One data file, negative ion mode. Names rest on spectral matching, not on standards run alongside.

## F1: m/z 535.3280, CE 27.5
strong (>30%): 59.014 [C2H3O2-] 535.328 [precursor]
medium (5-30%): 475.308 [C28H43O6- (loss of C2H4O2)]
weak (<5%): 64.086 184.088 523.526
-> Ion formula C30H47O8-; adduct and structure open.

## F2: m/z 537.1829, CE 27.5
strong (>30%): 191.056 [C7H11O6-]
weak (<5%): 85.030
-> Ion formula C22H33O15-; adduct and structure open.

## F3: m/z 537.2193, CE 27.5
strong (>30%): 163.076 [C10H11O2-] 537.219 [precursor]
medium (5-30%): 57.035 [C3H5O-] 59.014 [C2H3O2-] 71.014 [C3H3O2-] 89.024 [C3H5O3-] 101.024 [C4H5O3-] 113.024 [C5H5O3-] 119.035 [C4H7O4-] 121.066 [C8H9O-] 137.097 [C9H13O-] 151.061 [C5H11O5-] 161.097 [C11H13O-]
weak (<5%): 85.029 [C4H5O2-] 168.030 181.087 [C10H13O3-] 223.097 [C12H15O4-] 313.114 [C11H21O10-]
-> Ion formula C23H37O14-; adduct and structure open.

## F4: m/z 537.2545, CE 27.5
strong (>30%): 59.014 [C2H3O2-] 71.014 [C3H3O2-] 101.024 [C4H5O3-] 477.235 [C22H37O11- (loss of C2H4O2)]
medium (5-30%): 73.030 [C3H5O2-] 85.029 [C4H5O2-] 88.988 [C2HO4-] 89.024 [C3H5O3-] 97.066 [C6H9O-] 113.025 [C5H5O3-] 161.046 [C6H9O5-] 173.119 [C9H17O3-] 315.183 477.320
weak (<5%): 83.014 [C4H3O2-] 112.985
-> Ion formula C24H41O13-; adduct and structure open.

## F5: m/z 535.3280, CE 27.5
strong (>30%): 59.014 [C2H3O2-] 101.061 [C5H9O2-]
medium (5-30%): 61.988 71.014 [C3H3O2-] 101.024 [C4H5O3-] 433.207
weak (<5%): 85.030 94.018 291.253 298.320 335.221 358.934 451.217
-> Ion formula C30H47O8-; adduct and structure open.

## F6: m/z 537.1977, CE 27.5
strong (>30%): 312.101 [C18H16O5-•] 327.124 [C19H19O5-] 375.145 [C20H23O7-]
medium (5-30%): 59.014 71.014 89.024 [C3H5O3-] 136.017 151.040 [C8H7O3-] 190.063 [C11H10O3-•] 191.072 [C11H11O3-] 279.066 [C17H11O4-] 282.091 [C17H14O4-•] 294.089 [C18H14O4-•] 297.114 [C18H17O4-] 339.124 345.135 [C19H21O6-] 357.134 [C20H21O6-] 537.200 [precursor]
-> Level 3: C26H34O12 | [M-H]- | COc1cc(C(O)C2COC(c3ccc(OC4OC(CO)C(O)C(O)C4O)c(OC)c3)C2CO)ccc1O or isomer. Compound class: Lignans, neolignans and related compounds > Lignan glycosides.

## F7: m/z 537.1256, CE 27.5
strong (>30%): 271.061 [C15H11O5-] 537.125 [precursor]
medium (5-30%): 125.025 [C6H5O3-] 145.029 [C9H5O2-] 185.061 [C12H9O2-] 229.051 [C13H9O4-] 241.050 [C14H9O4-] 255.030 269.046 [C15H9O5-] 283.061 [C16H11O5-] 297.040 [C16H9O6-] 299.055 [C16H11O6-] 301.073 [C16H13O6-] 311.056 [C17H11O6-] 327.051 [C17H11O7-] 329.066 [C17H13O7-] 341.068 [C18H13O7-] 417.083 [C20H17O10-]
-> Ion C24H25O14-, likely [M-H]- of C24H26O14; structure open.

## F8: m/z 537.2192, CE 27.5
strong (>30%): 155.108 [C9H15O2-] 537.219 [precursor]
medium (5-30%): 59.014 [C2H3O2-] 71.014 [C3H3O2-] 89.024 [C3H5O3-] 101.024 [C4H5O3-] 113.024 [C5H5O3-] 137.097 [C9H13O-] 161.046 [C6H9O5-] 169.123 [C10H17O2-] 193.072 [C7H13O6-] 199.098 [C10H15O4-]
weak (<5%): 73.029 85.029 119.035 [C4H7O4-] 125.024 [C6H5O3-] 179.108 [C11H15O2-] 285.039
-> Ion formula C23H37O14-; adduct and structure open.

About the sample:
Source given for the study: Taxus wallichiana var. chinensis
MS platform: Q Exactive
Dataset: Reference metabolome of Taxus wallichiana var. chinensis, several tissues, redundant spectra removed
